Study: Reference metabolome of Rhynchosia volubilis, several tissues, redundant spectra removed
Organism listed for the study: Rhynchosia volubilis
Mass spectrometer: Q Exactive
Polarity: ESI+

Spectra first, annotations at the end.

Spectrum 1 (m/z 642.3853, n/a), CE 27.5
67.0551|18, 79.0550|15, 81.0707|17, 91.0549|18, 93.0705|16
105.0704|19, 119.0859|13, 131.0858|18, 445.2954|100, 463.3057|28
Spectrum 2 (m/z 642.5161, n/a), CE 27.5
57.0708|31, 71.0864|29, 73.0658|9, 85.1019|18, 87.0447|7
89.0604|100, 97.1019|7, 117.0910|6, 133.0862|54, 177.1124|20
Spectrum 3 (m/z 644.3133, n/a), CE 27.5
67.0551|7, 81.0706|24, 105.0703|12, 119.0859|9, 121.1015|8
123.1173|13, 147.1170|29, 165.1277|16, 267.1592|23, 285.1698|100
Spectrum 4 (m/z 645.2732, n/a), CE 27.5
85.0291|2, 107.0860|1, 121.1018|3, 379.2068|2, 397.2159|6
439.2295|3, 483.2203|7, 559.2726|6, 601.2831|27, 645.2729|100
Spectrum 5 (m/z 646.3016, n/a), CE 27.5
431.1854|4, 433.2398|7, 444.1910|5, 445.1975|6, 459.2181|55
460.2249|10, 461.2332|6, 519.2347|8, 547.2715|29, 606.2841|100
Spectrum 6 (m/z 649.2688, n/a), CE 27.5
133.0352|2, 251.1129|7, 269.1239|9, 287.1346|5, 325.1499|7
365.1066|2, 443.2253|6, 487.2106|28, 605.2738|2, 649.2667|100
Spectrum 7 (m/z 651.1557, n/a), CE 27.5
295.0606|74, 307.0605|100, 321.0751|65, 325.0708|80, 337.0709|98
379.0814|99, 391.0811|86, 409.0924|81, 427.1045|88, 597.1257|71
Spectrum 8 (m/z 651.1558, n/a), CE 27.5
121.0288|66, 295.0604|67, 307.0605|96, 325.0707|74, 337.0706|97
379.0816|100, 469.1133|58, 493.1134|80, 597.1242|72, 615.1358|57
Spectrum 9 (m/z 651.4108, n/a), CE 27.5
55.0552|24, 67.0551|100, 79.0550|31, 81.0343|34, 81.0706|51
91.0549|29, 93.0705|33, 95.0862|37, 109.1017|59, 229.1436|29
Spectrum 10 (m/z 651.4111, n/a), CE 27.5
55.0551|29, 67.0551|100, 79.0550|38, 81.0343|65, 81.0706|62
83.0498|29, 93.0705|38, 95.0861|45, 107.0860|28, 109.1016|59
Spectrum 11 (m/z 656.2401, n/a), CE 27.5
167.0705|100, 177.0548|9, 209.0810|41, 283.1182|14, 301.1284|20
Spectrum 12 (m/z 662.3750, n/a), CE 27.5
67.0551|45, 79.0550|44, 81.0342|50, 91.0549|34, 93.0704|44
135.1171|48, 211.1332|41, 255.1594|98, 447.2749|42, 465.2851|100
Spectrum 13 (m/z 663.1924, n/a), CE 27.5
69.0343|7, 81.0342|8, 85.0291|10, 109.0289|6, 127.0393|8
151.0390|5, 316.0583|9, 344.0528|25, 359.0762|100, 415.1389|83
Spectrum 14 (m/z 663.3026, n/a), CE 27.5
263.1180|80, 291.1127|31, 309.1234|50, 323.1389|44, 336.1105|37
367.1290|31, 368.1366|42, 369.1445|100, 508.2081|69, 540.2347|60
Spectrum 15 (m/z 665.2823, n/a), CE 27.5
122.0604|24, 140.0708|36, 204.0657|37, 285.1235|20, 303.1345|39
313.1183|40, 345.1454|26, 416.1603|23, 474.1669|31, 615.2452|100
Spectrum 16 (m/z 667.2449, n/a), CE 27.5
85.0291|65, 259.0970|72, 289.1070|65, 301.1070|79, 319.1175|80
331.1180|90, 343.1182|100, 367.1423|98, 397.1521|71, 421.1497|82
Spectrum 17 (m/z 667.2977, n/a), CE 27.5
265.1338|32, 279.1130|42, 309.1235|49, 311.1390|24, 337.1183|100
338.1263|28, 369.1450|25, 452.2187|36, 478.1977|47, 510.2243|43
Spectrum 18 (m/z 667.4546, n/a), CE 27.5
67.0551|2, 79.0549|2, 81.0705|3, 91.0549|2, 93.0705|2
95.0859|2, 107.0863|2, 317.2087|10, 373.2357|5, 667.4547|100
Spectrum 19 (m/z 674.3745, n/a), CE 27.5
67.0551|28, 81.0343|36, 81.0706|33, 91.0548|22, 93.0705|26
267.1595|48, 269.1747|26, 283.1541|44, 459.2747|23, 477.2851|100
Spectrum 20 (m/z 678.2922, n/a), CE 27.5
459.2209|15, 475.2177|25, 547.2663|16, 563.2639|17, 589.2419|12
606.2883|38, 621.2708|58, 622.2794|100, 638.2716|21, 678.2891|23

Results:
1 (642.3853): C33H56NO11+; most likely C33H52O11 as [M+NH4]+. No structure assigned. Estimated probability 0.93.
Peak assignments: m/z 67.0551 C5H7+; m/z 79.0550 C6H7+; m/z 81.0707 C6H9+; m/z 91.0549 C7H7+; m/z 93.0705 C7H9+; m/z 105.0704 C8H9+; m/z 119.0859 C9H11+; m/z 131.0858 C10H11+; m/z 445.2954 C27H41O5+; m/z 463.3057 C27H43O6+
2 (642.5161): C33H72NO10+; most likely C33H68O10 as [M+NH4]+. No structure assigned. Estimated probability 0.97.
Peak assignments: m/z 57.0708 C4H9+; m/z 71.0864 C5H11+; m/z 73.0658 C4H9O+; m/z 85.1019 C6H13+; m/z 87.0447 C4H7O2+; m/z 89.0604 C4H9O2+; m/z 97.1019 C7H13+; m/z 117.0910 C6H13O2+; m/z 133.0862 C6H13O3+; m/z 177.1124 C8H17O4+
Structure candidates for C33H68O10 [M+NH4]+, most likely first: CCCCCCCCCCCCCCCOCCOCCOCCOCCOCCOCCOCCOCCOCCO, p=30%; none of these, p=70%
3 (644.3133): C27H50NO16+; most likely C27H46O16 as [M+NH4]+. No structure assigned.
Peak assignments: m/z 67.0551 C5H7+; m/z 81.0706 C6H9+; m/z 105.0703 C8H9+; m/z 119.0859 C9H11+; m/z 121.1015 C9H13+; m/z 123.1173 C9H15+; m/z 147.1170 C11H15+; m/z 165.1277 C11H17O+; m/z 267.1592 C15H23O4+; m/z 285.1698 C15H25O5+
4 (645.2732): Level 4: C23H45ClF3N4O11+.
Peak assignments: m/z 85.0291 C4H5O2+; m/z 379.2068 C14H30F3N2O6+; m/z 483.2203 C17H35ClF3N4O6+; m/z 559.2726 C20H43ClF3N4O8+; m/z 601.2831 C22H45ClF3N4O9+; m/z 645.2729 C23H45ClF3N4O11+ (precursor)
5 (646.3016): Not annotated.
6 (649.2688): Unassigned.
7 (651.1557): The ion is C29H31O17+. Likely class: Flavonoids.
Peak assignments: m/z 295.0606 C17H11O5+; m/z 307.0605 C18H11O5+; m/z 325.0708 C18H13O6+; m/z 337.0709 C19H13O6+; m/z 379.0814 C21H15O7+; m/z 391.0811 C22H15O7+; m/z 409.0924 C22H17O8+; m/z 597.1257 C29H25O14+
8 (651.1558): The ion is C29H31O17+. Likely class: Flavonoids. Estimated probability 1.00.
Peak assignments: m/z 121.0288 C7H5O2+; m/z 295.0604 C17H11O5+; m/z 307.0605 C18H11O5+; m/z 325.0707 C18H13O6+; m/z 337.0706 C19H13O6+; m/z 379.0816 C21H15O7+; m/z 469.1133 C24H21O10+; m/z 493.1134 C26H21O10+; m/z 597.1242 C29H25O14+; m/z 615.1358 C29H27O15+
9 (651.4108): The ion is C36H59O10+.
Peak assignments: m/z 55.0552 C4H7+; m/z 67.0551 C5H7+; m/z 79.0550 C6H7+; m/z 81.0343 C5H5O+; m/z 81.0706 C6H9+; m/z 91.0549 C7H7+; m/z 93.0705 C7H9+; m/z 95.0862 C7H11+; m/z 109.1017 C8H13+; m/z 229.1436 C12H21O4+
10 (651.4111): The ion is C36H59O10+.
Peak assignments: m/z 55.0551 C4H7+; m/z 67.0551 C5H7+; m/z 79.0550 C6H7+; m/z 81.0343 C5H5O+; m/z 81.0706 C6H9+; m/z 83.0498 C5H7O+; m/z 93.0705 C7H9+; m/z 95.0861 C7H11+; m/z 107.0860 C8H11+; m/z 109.1016 C8H13+
11 (656.2401): Best ion formula, uncertain: C26H42NO18+. Estimated probability 0.61.
Peak assignments: m/z 167.0705 C9H11O3+; m/z 177.0548 C10H9O3+; m/z 209.0810 C11H13O4+; m/z 283.1182 C14H19O6+; m/z 301.1284 C14H21O7+
12 (662.3750): C32H56NO13+; most likely C32H52O13 as [M+NH4]+. No structure assigned.
Peak assignments: m/z 67.0551 C5H7+; m/z 79.0550 C6H7+; m/z 81.0342 C5H5O+; m/z 91.0549 C7H7+; m/z 93.0704 C7H9+; m/z 135.1171 C10H15+; m/z 211.1332 C12H19O3+; m/z 255.1594 C14H23O4+; m/z 465.2851 C26H41O7+
13 (663.1924): C31H35O16+; most likely C31H34O16 as [M+H]+. No structure assigned.
Peak assignments: m/z 69.0343 C4H5O+; m/z 81.0342 C5H5O+; m/z 85.0291 C4H5O2+; m/z 109.0289 C6H5O2+; m/z 127.0393 C6H7O3+; m/z 151.0390 C8H7O3+; m/z 344.0528 C17H12O8+•; m/z 359.0762 C18H15O8+; m/z 415.1389 C22H23O8+
14 (663.3026): Not annotated.
15 (665.2823): C34H41N4O10+; most likely C34H40N4O10 as [M+H]+. No structure assigned.
Peak assignments: m/z 122.0604 C7H8NO+; m/z 140.0708 C7H10NO2+; m/z 204.0657 C11H10NO3+; m/z 285.1235 C16H17N2O3+; m/z 303.1345 C16H19N2O4+; m/z 313.1183 C17H17N2O4+; m/z 345.1454 C18H21N2O5+; m/z 416.1603 C24H22N3O4+; m/z 474.1669 C26H24N3O6+; m/z 615.2452 C33H35N4O8+
16 (667.2449): Unknown.
17 (667.2977): C34H43N4O10+; most likely C34H42N4O10 as [M+H]+. No structure assigned.
Peak assignments: m/z 265.1338 C17H17N2O+; m/z 279.1130 C17H15N2O2+; m/z 309.1235 C18H17N2O3+; m/z 311.1390 C18H19N2O3+; m/z 337.1183 C19H17N2O4+; m/z 338.1263 C19H18N2O4+•; m/z 369.1450 C20H21N2O5+; m/z 452.2187 C25H30N3O5+; m/z 478.1977 C26H28N3O6+; m/z 510.2243 C27H32N3O7+
Structure candidates for C34H42N4O10 [M+H]+, most likely first: COC(=O)C1C(=O)C2=C(C)C(CC3NC(=O)C(C)=C3CCO)=NC2C1c1[nH]c(CC2NC(=O)C(C(O)CO)=C2C)c(C)c1CCC(=O)O, p=15%; none of these, p=85%
18 (667.4546): C39H64NaO7+; most likely C39H64O7 as [M+Na]+. No structure assigned.
Peak assignments: m/z 67.0551 C5H7+; m/z 79.0549 C6H7+; m/z 81.0705 C6H9+; m/z 91.0549 C7H7+; m/z 93.0705 C7H9+; m/z 95.0859 C7H11+; m/z 107.0863 C8H11+; m/z 317.2087 C18H30NaO3+; m/z 373.2357 C21H34NaO4+; m/z 667.4547 C39H64NaO7+ (precursor)
Structure candidates for C39H64O7 [M+Na]+, most likely first: DG(9D3/9D3/0:0), CCCc1oc(CCCCCCCCC(=O)OCC(CO)OC(=O)CCCCCCCCc2oc(CCC)c(C)c2C)c(C)c1C, p=41%; CCCCCCc1ccc(CCCCCCCC(=O)OCC(O)COC(=O)CCCCCCCc2ccc(CCCCCC)o2)o1, p=7%; CCCc1oc(CCCCCCCCC(=O)OCC(O)COC(=O)CCCCCCCCc2oc(CCC)c(C)c2C)c(C)c1C (in silico), p=4%; none of these, p=48%
19 (674.3745): C33H56NO13+; most likely C33H52O13 as [M+NH4]+. No structure assigned. Estimated probability 0.94.
Peak assignments: m/z 67.0551 C5H7+; m/z 81.0343 C5H5O+; m/z 81.0706 C6H9+; m/z 91.0548 C7H7+; m/z 93.0705 C7H9+; m/z 267.1595 C15H23O4+; m/z 269.1747 C15H25O4+; m/z 283.1541 C15H23O5+; m/z 477.2851 C27H41O7+
20 (678.2922): Unknown.
